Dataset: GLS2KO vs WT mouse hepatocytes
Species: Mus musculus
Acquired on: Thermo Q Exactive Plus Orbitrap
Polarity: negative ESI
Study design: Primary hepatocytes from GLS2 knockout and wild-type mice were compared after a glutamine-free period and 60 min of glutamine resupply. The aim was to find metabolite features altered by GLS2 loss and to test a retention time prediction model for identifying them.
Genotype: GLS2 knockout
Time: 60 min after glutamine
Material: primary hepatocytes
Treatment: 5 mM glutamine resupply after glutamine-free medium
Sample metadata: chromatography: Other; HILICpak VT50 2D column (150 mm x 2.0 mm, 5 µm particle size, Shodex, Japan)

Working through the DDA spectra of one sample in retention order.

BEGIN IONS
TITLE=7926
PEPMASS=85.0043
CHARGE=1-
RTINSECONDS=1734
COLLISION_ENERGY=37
57.9934 6 CNO2- (loss of HCN)
72.9509 1
72.9544 1
85.0044 100 precursor
END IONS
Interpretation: Ion C2HN2O2-, likely [M-H]- of C2H2N2O2; structure open. Estimated probability 0.91.
Ranked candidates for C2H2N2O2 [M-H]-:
1-cyano-N-hydroxyformamide, N#CC(=O)NO (24%)
other (76%)

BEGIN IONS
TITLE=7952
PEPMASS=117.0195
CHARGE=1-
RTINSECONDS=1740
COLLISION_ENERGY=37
69.9996 7
73.0295 85 C3H5O2- (loss of CO2)
90.0096 12
117.0208 100
END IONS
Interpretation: Ion C4H5O4-, likely [M-H]- of C4H6O4; structure open. Estimated probability 0.91.
Ranked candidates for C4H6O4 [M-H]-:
Succinic acid, O=C(O)CCC(=O)O (38%)
2-(2-hydroxyoxiran-2-yl)acetic acid, O=C(O)CC1(O)CO1 (7%)
CC(O)C(=O)C(=O)O (6%)
other (49%)

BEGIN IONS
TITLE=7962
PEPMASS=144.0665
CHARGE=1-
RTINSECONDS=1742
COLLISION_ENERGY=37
58.0296 100 C2H4NO- (loss of C4H6O2)
74.0675 23
102.0561 95 C4H8NO2- (loss of C2H2O)
117.0522 25
126.0554 26 C6H8NO2- (loss of H2O)
137.9270 22
144.0670 26 precursor
END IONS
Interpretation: Ion C6H10NO3-, likely [M-H]- of C6H11NO3; structure open. Estimated probability 0.94.
Ranked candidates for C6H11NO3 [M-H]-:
4-acetamidobutanoate, CC(=O)NCCCC(=O)O (21%)
2-acetamidobutanoic acid, CCC(NC(C)=O)C(=O)O (6%)
other (73%)

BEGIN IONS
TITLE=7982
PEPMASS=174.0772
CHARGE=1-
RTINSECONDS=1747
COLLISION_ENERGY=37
75.0088 5 C2H3O3- (loss of C5H9NO)
102.0561 100 C4H8NO2- (loss of C3H4O2)
END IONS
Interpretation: Ion C7H12NO4-, likely [M-H]- of C7H13NO4; structure open. Estimated probability 0.98.

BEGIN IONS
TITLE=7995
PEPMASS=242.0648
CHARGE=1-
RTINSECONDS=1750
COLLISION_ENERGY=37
75.1074 6
102.0561 100 C4H8NO2-
130.0872 13 C6H12NO2-
170.0443 36 C5H9NNaO4- (loss of C3H4O2)
174.0776 35 C7H12NO4- (loss of CHNaO2)
227.9369 6
END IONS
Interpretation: Ion C8H13NNaO6-, likely [M-H+HCOONa]- of C7H13NO4; structure open. Another ion of the same compound would help confirm this. Estimated probability 0.92.

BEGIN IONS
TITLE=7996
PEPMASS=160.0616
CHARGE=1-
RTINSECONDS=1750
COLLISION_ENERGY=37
54.0710 10
59.0137 100 C2H3O2-
61.9881 18
74.0247 43 C2H4NO2- (loss of C4H6O2)
100.8836 11
131.9841 12
137.9525 11
END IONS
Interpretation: The ion is C6H10NO4-. Estimated probability 1.00.

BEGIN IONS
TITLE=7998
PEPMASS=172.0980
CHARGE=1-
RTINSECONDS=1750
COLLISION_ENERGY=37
72.0389 13
84.0820 50 C5H10N- (loss of C3H4O3)
85.0295 97 C4H5O2- (loss of C4H9NO)
86.0611 12 C4H8NO- (loss of C4H6O2)
130.0872 6 C6H12NO2- (loss of C2H2O)
167.1933 6
172.0982 100 precursor
END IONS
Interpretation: Ion C8H14NO3-, likely [M-H]- of C8H15NO3; structure open. Estimated probability 0.98.
Ranked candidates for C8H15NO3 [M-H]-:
CC(C)(C(=O)O)N1CCOCC1 (32%)
other (68%)

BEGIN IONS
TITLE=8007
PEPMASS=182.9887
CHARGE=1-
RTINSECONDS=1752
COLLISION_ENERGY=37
60.0787 3
68.9958 77 CF3-
72.0642 13
112.9857 100 C2F3O2- (loss of CHF3)
154.9513 4
END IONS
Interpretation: The ion is C3HF6O2-. Estimated probability 0.91.
